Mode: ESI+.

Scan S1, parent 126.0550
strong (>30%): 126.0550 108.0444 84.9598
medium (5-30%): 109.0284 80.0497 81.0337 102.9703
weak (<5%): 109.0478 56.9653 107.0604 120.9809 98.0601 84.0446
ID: Likely formula C6H7NO2 ([M+H]+, ion C6H8NO2+). Likely class: Phenols. Observed at 20 s.
Fragment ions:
- 80.0497 C5H6N+ (CH2O2 lost)
- 81.0337 C5H5O+ (CH3NO lost)
- 108.0444 C6H6NO+ (H2O lost)
- 109.0284 C6H5O2+ (NH3 lost)
- 126.0550 precursor
Ranked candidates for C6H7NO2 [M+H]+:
- 4-aminobenzene-1,3-diol, Nc1ccc(O)cc1O, p=0.06
- 4-Aminocatechol, Nc1ccc(O)c(O)c1, p=0.06
- 3-aminobenzene-1,2-diol, Nc1cccc(O)c1O, p=0.06
- 2-aminobenzene-1,3-diol, Nc1c(O)cccc1O, p=0.05
- aminohydroquinone, Nc1cc(O)ccc1O, p=0.04
- other, p=0.73

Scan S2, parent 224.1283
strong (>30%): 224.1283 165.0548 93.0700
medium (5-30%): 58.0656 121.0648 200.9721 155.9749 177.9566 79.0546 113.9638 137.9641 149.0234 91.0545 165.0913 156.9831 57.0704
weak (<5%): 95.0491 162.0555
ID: Ion formula C12H18NO3+; adduct and structure open. Observed at 28 s.
Fragment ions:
- 57.0704 C4H9+ (C8H9NO3 lost)
- 58.0656 C3H8N+ (C9H10O3 lost)
- 79.0546 C6H7+ (C6H11NO3 lost)
- 91.0545 C7H7+ (C5H11NO3 lost)
- 93.0700 C7H9+ (C5H9NO3 lost)
- 95.0491 C6H7O+ (C6H11NO2 lost)
- 121.0648 C8H9O+ (C4H9NO2 lost)
- 162.0555 C9H8NO2+ (C3H10O lost)
- 165.0548 C9H9O3+ (C3H9N lost)
- 165.0913 C10H13O2+ (C2H5NO lost)
- 224.1283 precursor

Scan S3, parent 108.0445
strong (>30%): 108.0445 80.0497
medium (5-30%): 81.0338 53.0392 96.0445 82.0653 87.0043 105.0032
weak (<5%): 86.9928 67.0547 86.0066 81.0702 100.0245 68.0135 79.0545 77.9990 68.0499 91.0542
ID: Ion formula C6H6NO+; adduct and structure open. Observed at 29 s.
Fragment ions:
- 53.0392 C4H5+ (C2HNO lost)
- 80.0497 C5H6N+ (CO lost)
- 81.0338 C5H5O+ (HCN lost)
- 108.0445 precursor
Ranked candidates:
- 3-amino-4-hydroxycyclohexa-2,5-dien-1-one, NC1=CC(=O)C=CC1O as [M+H-H2O]+, p=0.18
- Pyridine-3-carbaldehyde, O=Cc1cccnc1 as [M+H]+, p=0.05
- other, p=0.77

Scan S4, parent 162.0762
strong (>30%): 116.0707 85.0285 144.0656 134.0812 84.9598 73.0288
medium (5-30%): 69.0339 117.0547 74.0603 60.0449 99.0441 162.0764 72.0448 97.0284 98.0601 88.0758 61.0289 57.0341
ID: Ion formula C6H12NO4+; adduct and structure open. Observed at 31 s.
Fragment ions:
- 57.0341 C3H5O+ (C3H7NO3 lost)
- 60.0449 C2H6NO+ (C4H6O3 lost)
- 61.0289 C2H5O2+ (C4H7NO2 lost)
- 69.0339 C4H5O+ (C2H7NO3 lost)
- 72.0448 C3H6NO+ (C3H6O3 lost)
- 73.0288 C3H5O2+ (C3H7NO2 lost)
- 74.0603 C3H8NO+ (C3H4O3 lost)
- 85.0285 C4H5O2+ (C2H7NO2 lost)
- 88.0758 C4H10NO+ (C2H2O3 lost)
- 97.0284 C5H5O2+ (CH7NO2 lost)
- 98.0601 C5H8NO+ (CH2O2 + H2O lost)
- 99.0441 C5H7O2+ (CH5NO2 lost)
- 116.0707 C5H10NO2+ (CH2O2 lost)
- 117.0547 C5H9O3+ (CH3NO lost)
- 134.0812 C5H12NO3+ (CO lost)
- 144.0656 C6H10NO3+ (H2O lost)
- 162.0764 precursor

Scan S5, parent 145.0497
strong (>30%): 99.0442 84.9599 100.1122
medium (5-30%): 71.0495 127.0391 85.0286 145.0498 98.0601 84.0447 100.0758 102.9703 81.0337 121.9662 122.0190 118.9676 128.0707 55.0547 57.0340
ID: Ion formula C6H9O4+; adduct and structure open. Observed at 36 s.
Fragment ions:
- 55.0547 C4H7+ (C2H2O4 lost)
- 57.0340 C3H5O+ (C3H4O3 lost)
- 71.0495 C4H7O+ (C2H2O3 lost)
- 81.0337 C5H5O+ (CH2O2 + H2O lost)
- 85.0286 C4H5O2+ (C2H4O2 lost)
- 99.0442 C5H7O2+ (CH2O2 lost)
- 127.0391 C6H7O3+ (H2O lost)
- 145.0498 precursor

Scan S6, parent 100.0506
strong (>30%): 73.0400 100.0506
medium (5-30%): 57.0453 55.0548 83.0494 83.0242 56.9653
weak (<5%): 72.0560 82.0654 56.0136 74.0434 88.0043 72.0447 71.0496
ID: Likely formula C3H5N3O ([M+H]+, ion C3H6N3O+). Observed at 48 s.
Fragment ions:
- 57.0453 C2H5N2+ (HNCO lost)
- 73.0400 C2H5N2O+ (HCN lost)
- 83.0242 C3H3N2O+ (NH3 lost)
- 100.0506 precursor
Ranked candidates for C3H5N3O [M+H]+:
- cyanomethylurea, N#CCNC(N)=O, p=0.13
- 5-amino-1H-imidazol-4-ol, Nc1[nH]cnc1O, p=0.07
- N=C1OC(=N)C1N (in silico), p=0.06
- 4-amino-1,3-dihydroimidazol-2-one, Nc1c[nH]c(=O)[nH]1, p=0.05
- 2,5-dihydro-1H-1,3,5-triazin-6-one, O=C1NC=NCN1, p=0.05
- other, p=0.64

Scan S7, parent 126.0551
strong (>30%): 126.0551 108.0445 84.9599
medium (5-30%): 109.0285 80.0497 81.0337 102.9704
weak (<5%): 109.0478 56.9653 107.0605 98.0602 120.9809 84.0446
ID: Likely formula C6H7NO2 ([M+H]+, ion C6H8NO2+). Likely class: Phenols. Observed at 50 s.
Fragment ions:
- 80.0497 C5H6N+ (CH2O2 lost)
- 81.0337 C5H5O+ (CH3NO lost)
- 108.0445 C6H6NO+ (H2O lost)
- 109.0285 C6H5O2+ (NH3 lost)
- 126.0551 precursor
Ranked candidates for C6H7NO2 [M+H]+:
- 4-aminobenzene-1,3-diol, Nc1ccc(O)cc1O, p=0.11
- 4-Aminocatechol, Nc1ccc(O)c(O)c1, p=0.11
- 3-aminobenzene-1,2-diol, Nc1cccc(O)c1O, p=0.07
- 2-aminobenzene-1,3-diol, Nc1c(O)cccc1O, p=0.05
- aminohydroquinone, Nc1cc(O)ccc1O, p=0.04
- other, p=0.62

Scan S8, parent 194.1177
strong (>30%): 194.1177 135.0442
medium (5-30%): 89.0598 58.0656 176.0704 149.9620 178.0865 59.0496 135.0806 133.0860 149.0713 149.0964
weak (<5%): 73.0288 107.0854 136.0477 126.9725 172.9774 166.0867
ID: Ion formula C11H16NO2+; adduct and structure open. Observed at 67 s.
Fragment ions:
- 58.0656 C3H8N+ (C8H8O2 lost)
- 59.0496 C3H7O+ (C8H9NO lost)
- 73.0288 C3H5O2+ (C8H11N lost)
- 107.0854 C8H11+ (C3H5NO2 lost)
- 135.0442 C8H7O2+ (C3H9N lost)
- 135.0806 C9H11O+ (C2H5NO lost)
- 149.0964 C10H13O+ (CH3NO lost)
- 166.0867 C9H12NO2+ (C2H4 lost)
- 178.0865 C10H12NO2+ (CH4 lost)
- 194.1177 precursor
Ranked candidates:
- (3-carboxyphenyl)methyl-trimethylazanium, C[N+](C)(C)Cc1cccc(C(=O)O)c1 as [M]+, p=0.21
- (4-carboxyphenyl)methyl-trimethylazanium, C[N+](C)(C)Cc1ccc(C(=O)O)cc1 as [M]+, p=0.15
- 1,3-Benzodioxolylbutanamine, CCC(N)Cc1ccc2c(c1)OCO2 as [M+H]+, p=0.08
- C[N+](C)(C)Cc1ccc2c(c1)OCO2 as [M]+ (in silico), p=0.03
- other, p=0.53

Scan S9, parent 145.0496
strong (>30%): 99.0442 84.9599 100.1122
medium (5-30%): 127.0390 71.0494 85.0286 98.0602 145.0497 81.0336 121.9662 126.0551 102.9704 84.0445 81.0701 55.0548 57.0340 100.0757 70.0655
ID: Ion formula C6H9O4+; adduct and structure open. Observed at 68 s.
Fragment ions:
- 55.0548 C4H7+ (C2H2O4 lost)
- 57.0340 C3H5O+ (C3H4O3 lost)
- 71.0494 C4H7O+ (C2H2O3 lost)
- 81.0336 C5H5O+ (CH2O2 + H2O lost)
- 85.0286 C4H5O2+ (C2H4O2 lost)
- 99.0442 C5H7O2+ (CH2O2 lost)
- 127.0390 C6H7O3+ (H2O lost)
- 145.0497 precursor

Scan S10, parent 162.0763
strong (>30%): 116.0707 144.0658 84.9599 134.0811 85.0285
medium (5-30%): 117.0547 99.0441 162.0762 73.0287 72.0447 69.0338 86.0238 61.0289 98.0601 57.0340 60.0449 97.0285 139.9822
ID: Ion formula C6H12NO4+; adduct and structure open. Observed at 94 s.
Fragment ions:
- 57.0340 C3H5O+ (C3H7NO3 lost)
- 60.0449 C2H6NO+ (C4H6O3 lost)
- 61.0289 C2H5O2+ (C4H7NO2 lost)
- 69.0338 C4H5O+ (C2H7NO3 lost)
- 72.0447 C3H6NO+ (C3H6O3 lost)
- 73.0287 C3H5O2+ (C3H7NO2 lost)
- 85.0285 C4H5O2+ (C2H7NO2 lost)
- 86.0238 C3H4NO2+ (C3H8O2 lost)
- 97.0285 C5H5O2+ (CH7NO2 lost)
- 98.0601 C5H8NO+ (CH2O2 + H2O lost)
- 99.0441 C5H7O2+ (CH5NO2 lost)
- 116.0707 C5H10NO2+ (CH2O2 lost)
- 117.0547 C5H9O3+ (CH3NO lost)
- 134.0811 C5H12NO3+ (CO lost)
- 144.0658 C6H10NO3+ (H2O lost)
- 162.0762 precursor

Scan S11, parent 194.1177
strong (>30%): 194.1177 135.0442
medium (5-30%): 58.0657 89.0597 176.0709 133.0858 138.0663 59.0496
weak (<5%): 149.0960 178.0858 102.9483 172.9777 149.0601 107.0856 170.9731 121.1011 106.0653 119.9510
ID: Likely formula C11H15NO2 ([M+H]+, ion C11H16NO2+). Observed at 118 s.
Fragment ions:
- 58.0657 C3H8N+ (C8H8O2 lost)
- 59.0496 C3H7O+ (C8H9NO lost)
- 106.0653 C7H8N+ (C4H8O2 lost)
- 107.0856 C8H11+ (C3H5NO2 lost)
- 121.1011 C9H13+ (C2H3NO2 lost)
- 135.0442 C8H7O2+ (C3H9N lost)
- 149.0601 C9H9O2+ (C2H7N lost)
- 149.0960 C10H13O+ (CH3NO lost)
- 178.0858 C10H12NO2+ (CH4 lost)
- 194.1177 precursor

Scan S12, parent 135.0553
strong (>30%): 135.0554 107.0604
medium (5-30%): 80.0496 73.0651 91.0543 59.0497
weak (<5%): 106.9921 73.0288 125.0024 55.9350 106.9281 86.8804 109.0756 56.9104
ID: Ion formula C7H7N2O+; adduct and structure open. Observed at 133 s.
Fragment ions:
- 80.0496 C5H6N+ (C2HNO lost)
- 107.0604 C6H7N2+ (CO lost)
- 135.0554 precursor

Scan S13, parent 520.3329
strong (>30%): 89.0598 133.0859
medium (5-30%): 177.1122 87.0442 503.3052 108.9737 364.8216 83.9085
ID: Putatively undecaethylene glycol (C22H46O12, [M+NH4]+): C(COCCOCCOCCOCCOCCOCCOCCOCCO)OCCOCCO A positional isomer or stereoisomer could give the same spectrum. Observed at 151 s.
Fragment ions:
- 87.0442 C4H7O2+
- 89.0598 C4H9O2+ (piece *CCOCCO)
- 133.0859 C6H13O3+ (piece *CCOCCOCCO)
- 177.1122 C8H17O4+ (piece *CCOCCOCCOCCO)
- 503.3052 C22H47O12+ (NH3 lost)

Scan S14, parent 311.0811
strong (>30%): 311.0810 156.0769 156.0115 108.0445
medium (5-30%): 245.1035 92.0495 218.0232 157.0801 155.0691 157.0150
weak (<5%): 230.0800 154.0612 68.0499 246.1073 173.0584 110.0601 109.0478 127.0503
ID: [M+H]+, C12H14N4O4S, COc1cc(NS(=O)(=O)c2ccc(N)cc2)nc(OC)n1, Sulfadimethoxine [level 2] The isomer Sulfadoxine (COc1ncnc(NS(=O)(=O)c2ccc(N)cc2)c1OC) fits about as well. Observed at 192 s.
Fragment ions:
- 92.0495 C6H6N+
- 108.0445 C6H6NO+
- 110.0601 C6H8NO+
- 127.0503 C5H7N2O2+ (C7H8N2O2S lost)
- 154.0612 C6H8N3O2+ (C6H7NO2S lost)
- 156.0115 C6H6NO2S+ (C6H9N3O2 lost)
- 156.0769 C6H10N3O2+ (C6H5NO2S lost)
- 218.0232 C6H8N3O4S+ (C6H7N lost)
- 245.1035 C12H13N4O2+ (H2O2S lost)
- 311.0810 precursor

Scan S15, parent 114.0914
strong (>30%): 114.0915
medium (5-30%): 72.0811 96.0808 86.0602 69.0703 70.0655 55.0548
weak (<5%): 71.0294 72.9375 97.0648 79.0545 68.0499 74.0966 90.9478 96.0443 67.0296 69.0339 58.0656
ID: Ion formula C6H12NO+; adduct and structure open. Observed at 198 s.
Fragment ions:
- 55.0548 C4H7+ (C2H5NO lost)
- 58.0656 C3H8N+ (C3H4O lost)
- 68.0499 C4H6N+ (C2H6O lost)
- 69.0339 C4H5O+ (C2H7N lost)
- 69.0703 C5H9+ (CH3NO lost)
- 70.0655 C4H8N+ (C2H4O lost)
- 72.0811 C4H10N+ (C2H2O lost)
- 79.0545 C6H7+ (H2O + NH3 lost)
- 86.0602 C4H8NO+ (C2H4 lost)
- 96.0808 C6H10N+ (H2O lost)
- 97.0648 C6H9O+ (NH3 lost)
- 114.0915 precursor

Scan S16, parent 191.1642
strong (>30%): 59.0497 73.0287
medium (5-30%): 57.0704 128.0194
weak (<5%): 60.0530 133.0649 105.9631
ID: Likely formula C10H22O3 ([M+H]+, ion C10H23O3+). Likely class: Organooxygen compounds. Observed at 207 s.
Fragment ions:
- 57.0704 C4H9+ (C6H14O3 lost)
- 59.0497 C3H7O+ (C7H16O2 lost)
- 73.0287 C3H5O2+ (C7H18O lost)
Ranked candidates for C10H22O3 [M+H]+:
- 1-(1-butoxypropan-2-yloxy)propan-2-ol, CCCCOCC(C)OCC(C)O, p=0.22
- 2-(2-butoxypropoxy)propan-1-ol, CCCCOC(C)COC(C)CO, p=0.06
- 3-(3-butoxypropoxy)propan-1-ol, CCCCOCCCOCCCO (in silico), p=0.04
- other, p=0.68

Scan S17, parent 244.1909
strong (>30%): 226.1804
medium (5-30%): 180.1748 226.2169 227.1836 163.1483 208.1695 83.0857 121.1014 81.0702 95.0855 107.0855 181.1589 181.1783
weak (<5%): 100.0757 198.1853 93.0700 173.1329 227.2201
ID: Likely formula C13H25NO3 ([M+H]+, ion C13H26NO3+). Likely class: Fatty Acyls. Observed at 218 s.
Fragment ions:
- 81.0702 C6H9+ (C7H17NO3 lost)
- 83.0857 C6H11+ (C7H15NO3 lost)
- 93.0700 C7H9+ (C6H17NO3 lost)
- 95.0855 C7H11+ (C6H15NO3 lost)
- 100.0757 C5H10NO+ (C8H16O2 lost)
- 107.0855 C8H11+ (C5H15NO3 lost)
- 121.1014 C9H13+ (C4H13NO3 lost)
- 163.1483 C12H19+ (CH7NO3 lost)
- 180.1748 C12H22N+ (CH2O2 + H2O lost)
- 181.1589 C12H21O+ (CH5NO2 lost)
- 198.1853 C12H24NO+ (CH2O2 lost)
- 208.1695 C13H22NO+ (2 H2O lost)
- 226.1804 C13H24NO2+ (H2O lost)
Ranked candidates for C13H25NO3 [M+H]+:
- 13-amino-13-oxotridecanoic acid, NC(=O)CCCCCCCCCCCC(=O)O (in silico), p=0.07
- N-Undecanoylglycine, CCCCCCCCCCC(=O)NCC(=O)O, p=0.03
- other, p=0.90

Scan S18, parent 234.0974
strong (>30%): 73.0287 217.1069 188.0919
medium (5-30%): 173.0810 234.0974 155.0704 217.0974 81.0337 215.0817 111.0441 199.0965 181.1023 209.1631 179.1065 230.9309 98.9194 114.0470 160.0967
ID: Ion formula C9H16NO6+; adduct and structure open. Observed at 235 s.
Fragment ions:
- 73.0287 C3H5O2+ (C6H11NO4 lost)
- 81.0337 C5H5O+ (C4H11NO5 lost)
- 111.0441 C6H7O2+ (C3H9NO4 lost)
- 155.0704 C8H11O3+ (CH5NO3 lost)
- 160.0967 C7H14NO3+ (C2H2O3 lost)
- 173.0810 C8H13O4+ (CH3NO2 lost)
- 188.0919 C8H14NO4+ (CH2O2 lost)
- 234.0974 precursor
Ranked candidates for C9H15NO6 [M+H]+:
- 2-[bis(2-formyloxyethyl)amino]ethyl formate, O=COCCN(CCOC=O)CCOC=O, p=0.17
- 2-[(1-carboxy-2-methylpropyl)amino]butanedioic acid, CC(C)C(NC(CC(=O)O)C(=O)O)C(=O)O, p=0.04
- 2-[[(1S)-1-carboxyethyl]amino]hexanedioic acid, CC(NC(CCCC(=O)O)C(=O)O)C(=O)O, p=0.03
- other, p=0.76

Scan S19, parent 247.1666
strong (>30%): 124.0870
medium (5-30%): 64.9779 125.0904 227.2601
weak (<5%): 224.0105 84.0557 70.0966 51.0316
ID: Ion formula C12H19N6+; adduct and structure open. Observed at 240 s.
Fragment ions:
- 124.0870 C6H10N3+ (C6H9N3 lost)

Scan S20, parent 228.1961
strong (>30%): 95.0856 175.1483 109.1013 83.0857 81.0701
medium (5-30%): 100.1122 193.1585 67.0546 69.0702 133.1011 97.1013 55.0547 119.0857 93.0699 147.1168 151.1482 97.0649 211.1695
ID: Ion formula C13H26NO2+; adduct and structure open. Likely class: Fatty Acyls. Observed at 242 s.
Fragment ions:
- 55.0547 C4H7+ (C9H19NO2 lost)
- 67.0546 C5H7+ (C8H19NO2 lost)
- 69.0702 C5H9+ (C8H17NO2 lost)
- 81.0701 C6H9+ (C7H17NO2 lost)
- 83.0857 C6H11+ (C7H15NO2 lost)
- 93.0699 C7H9+ (C6H17NO2 lost)
- 95.0856 C7H11+ (C6H15NO2 lost)
- 97.0649 C6H9O+ (C7H17NO lost)
- 97.1013 C7H13+ (C6H13NO2 lost)
- 100.1122 C6H14N+ (C7H12O2 lost)
- 109.1013 C8H13+ (C5H13NO2 lost)
- 119.0857 C9H11+ (C4H15NO2 lost)
- 133.1011 C10H13+ (C3H13NO2 lost)
- 147.1168 C11H15+ (C2H11NO2 lost)
- 151.1482 C11H19+ (C2H7NO2 lost)
- 175.1483 C13H19+ (2 H2O + NH3 lost)
- 193.1585 C13H21O+ (H2O + NH3 lost)
- 211.1695 C13H23O2+ (NH3 lost)

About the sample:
Instrument: Q Exactive
This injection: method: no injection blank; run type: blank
